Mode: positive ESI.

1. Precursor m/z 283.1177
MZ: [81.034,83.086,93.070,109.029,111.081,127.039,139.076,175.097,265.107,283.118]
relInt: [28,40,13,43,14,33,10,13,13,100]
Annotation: Ion C14H19O6+, likely [M+H]+ of C14H18O6; structure open. Retention 538 s.

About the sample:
Organism: Solanum lycopersicum
Acquired on: Q Exactive
Preparation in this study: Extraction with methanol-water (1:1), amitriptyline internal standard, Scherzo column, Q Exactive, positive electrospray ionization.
Sample metadata: method: Scherzo column, positive ESI, Q Exactive; material: Endocarp; extract: methanol-water (1:1)
Title: Tomato Endophyte Positive Mode
Tags: Tomato, Endophyte
